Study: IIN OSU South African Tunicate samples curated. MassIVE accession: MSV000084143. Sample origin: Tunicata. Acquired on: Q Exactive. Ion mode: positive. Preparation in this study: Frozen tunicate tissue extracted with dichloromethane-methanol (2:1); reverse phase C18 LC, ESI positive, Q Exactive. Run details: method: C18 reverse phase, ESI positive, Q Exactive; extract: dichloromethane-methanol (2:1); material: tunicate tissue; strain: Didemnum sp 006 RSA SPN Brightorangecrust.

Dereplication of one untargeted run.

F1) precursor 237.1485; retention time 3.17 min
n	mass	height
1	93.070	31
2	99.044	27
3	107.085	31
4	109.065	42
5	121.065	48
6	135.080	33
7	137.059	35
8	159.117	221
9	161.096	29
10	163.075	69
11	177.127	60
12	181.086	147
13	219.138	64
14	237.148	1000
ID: Ion formula C14H21O3+; adduct and structure open.
Assigned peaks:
- 237.148: C14H21O3+ precursor
- 219.138: C14H19O2+ loss of H2O
- 181.086: C10H13O3+ loss of C4H8
- 177.127: C12H17O+ loss of C2H4O2
- 163.075: C10H11O2+ loss of C4H10O
- 161.096: C11H13O+ loss of C3H8O2
- 159.117: C12H15+ loss of C2H6O3
- 137.059: C8H9O2+ loss of C6H12O
- 135.080: C9H11O+ loss of C5H10O2
- 121.065: C8H9O+ loss of C6H12O2
- 109.065: C7H9O+ loss of C7H12O2
- 107.085: C8H11+ loss of C6H10O3
- 99.044: C5H7O2+ loss of C9H14O
- 93.070: C7H9+ loss of C7H12O3

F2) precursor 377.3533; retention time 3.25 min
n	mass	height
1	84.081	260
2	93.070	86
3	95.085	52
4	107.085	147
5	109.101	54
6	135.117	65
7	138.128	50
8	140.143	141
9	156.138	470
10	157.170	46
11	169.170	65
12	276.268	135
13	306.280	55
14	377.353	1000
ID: Likely formula C24H44N2O ([M+H]+, ion C24H45N2O+). Likely class: Prenol lipids.
Assigned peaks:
- 377.353: C24H45N2O+ precursor
- 306.280: C20H36NO+ loss of C4H9N
- 276.268: C19H34N+ loss of C5H11NO
- 169.170: C10H21N2+
- 157.170: C9H21N2+
- 156.138: C9H18NO+
- 140.143: C9H18N+
- 138.128: C9H16N+
- 135.117: C10H15+
- 109.101: C8H13+
- 107.085: C8H11+
- 95.085: C7H11+
- 93.070: C7H9+
- 84.081: C5H10N+
Structure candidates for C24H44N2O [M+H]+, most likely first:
- CC(C)=CCCC(C)=CCCC(C)=CCNCCCCNCC=C(C)CO (in silico): 0.11
- something else: 0.89

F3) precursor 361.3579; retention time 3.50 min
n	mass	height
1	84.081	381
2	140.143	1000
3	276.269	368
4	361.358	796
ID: Ion formula C24H45N2+; adduct and structure open.
Assigned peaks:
- 361.358: C24H45N2+ precursor
- 276.269: C19H34N+ loss of C5H11N
- 140.143: C9H18N+
- 84.081: C5H10N+
